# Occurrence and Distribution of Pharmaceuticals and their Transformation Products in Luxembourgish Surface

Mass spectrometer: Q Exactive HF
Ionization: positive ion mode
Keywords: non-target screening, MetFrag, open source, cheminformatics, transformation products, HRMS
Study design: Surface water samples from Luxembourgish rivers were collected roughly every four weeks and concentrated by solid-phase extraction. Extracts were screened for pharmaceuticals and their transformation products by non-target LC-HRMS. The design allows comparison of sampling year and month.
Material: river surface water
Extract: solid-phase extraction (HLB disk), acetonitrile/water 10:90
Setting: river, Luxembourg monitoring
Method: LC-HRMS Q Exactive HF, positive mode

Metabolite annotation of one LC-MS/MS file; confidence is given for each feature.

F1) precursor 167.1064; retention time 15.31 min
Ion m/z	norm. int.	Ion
84.960	10
93.070	11	C7H9+ (loss of C3H6O2)
95.086	7	C7H11+ (loss of C3H4O2)
107.086	27	C8H11+ (loss of C2H4O2)
109.065	8	C7H9O+ (loss of C3H6O)
121.101	40	C9H13+ (loss of CH2O2)
131.086	9	C10H11+ (loss of 2 H2O)
139.112	8	C9H15O+ (loss of CO)
149.096	40	C10H13O+ (loss of H2O)
167.107	100	precursor
-> Ion formula C10H15O2+; adduct and structure open.

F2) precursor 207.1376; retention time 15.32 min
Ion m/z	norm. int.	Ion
119.086	13	C9H11+ (loss of C4H8O2)
123.080	10	C8H11O+ (loss of C5H8O)
147.117	28	C11H15+ (loss of C2H4O2)
149.096	25	C10H13O+ (loss of C3H6O)
161.096	14	C11H13O+ (loss of C2H6O)
161.132	25	C12H17+ (loss of CH2O2)
165.127	15	C11H17O+ (loss of C2H2O)
189.091	16
189.127	33	C13H17O+ (loss of H2O)
207.138	100	precursor
-> Ion formula C13H19O2+; adduct and structure open.

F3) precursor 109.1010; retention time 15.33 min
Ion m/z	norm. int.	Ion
55.054	4	C4H7+ (loss of C4H6)
67.054	72	C5H7+ (loss of C3H6)
69.070	3
79.054	10	C6H7+ (loss of C2H6)
81.070	32	C6H9+ (loss of C2H4)
91.054	5
94.041	9
107.049	2
107.085	3
109.101	100	precursor
-> Ion formula C8H13+; adduct and structure open.

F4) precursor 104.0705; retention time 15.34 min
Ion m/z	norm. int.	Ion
56.050	100	C3H6N+ (loss of CH4O2)
57.034	5	C3H5O+ (loss of CH5NO)
58.065	30	C3H8N+ (loss of CH2O2)
60.081	6	C3H10N+ (loss of CO2)
72.044	23	C3H6NO+ (loss of CH4O)
74.060	9	C3H8NO+ (loss of CH2O)
76.076	6	C3H10NO+ (loss of CO)
86.060	14	C4H8NO+ (loss of H2O)
90.060	5
104.071	39	precursor
-> Ion formula C4H10NO2+; adduct and structure open.

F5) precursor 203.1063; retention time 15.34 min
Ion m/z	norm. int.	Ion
133.050	5
143.086	5	C11H11+ (loss of C2H4O2)
157.049	6
157.101	11	C12H13+ (loss of CH2O2)
159.117	8	C12H15+ (loss of CO2)
161.096	9	C11H13O+ (loss of C2H2O)
175.112	6	C12H15O+ (loss of CO)
185.096	24	C13H13O+ (loss of H2O)
185.132	6
203.107	100	precursor
-> Ion formula C13H15O2+; adduct and structure open.

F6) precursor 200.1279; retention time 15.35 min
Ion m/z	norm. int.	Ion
60.081	19	C3H10N+
95.086	16	C7H11+
99.044	100	C5H7O2+
102.128	39	C6H16N+ (loss of C4H2O3)
109.065	32	C7H9O+ (loss of C3H9NO2)
119.061	17
126.091	35	C7H12NO+ (loss of C3H6O2)
155.016	41
182.118	19	C10H16NO2+ (loss of H2O)
200.128	93	precursor
-> Ion formula C10H18NO3+; adduct and structure open.

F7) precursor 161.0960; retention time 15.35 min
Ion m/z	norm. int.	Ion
91.054	3	C7H7+ (loss of C4H6O)
98.984	2
105.070	12	C8H9+ (loss of C3H4O)
117.070	3	C9H9+ (loss of C2H4O)
119.086	13	C9H11+ (loss of C2H2O)
133.065	21	C9H9O+ (loss of C2H4)
133.101	12	C10H13+ (loss of CO)
143.086	5	C11H11+ (loss of H2O)
146.974	2
161.096	100	precursor
-> Ion formula C11H13O+; adduct and structure open.

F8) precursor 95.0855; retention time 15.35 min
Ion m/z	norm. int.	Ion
53.039	2
55.054	13	C4H7+ (loss of C3H4)
65.039	5	C5H5+ (loss of C2H6)
67.054	61	C5H7+ (loss of C2H4)
91.054	1
93.070	9
95.086	100	precursor
-> Ion formula C7H11+; adduct and structure open.
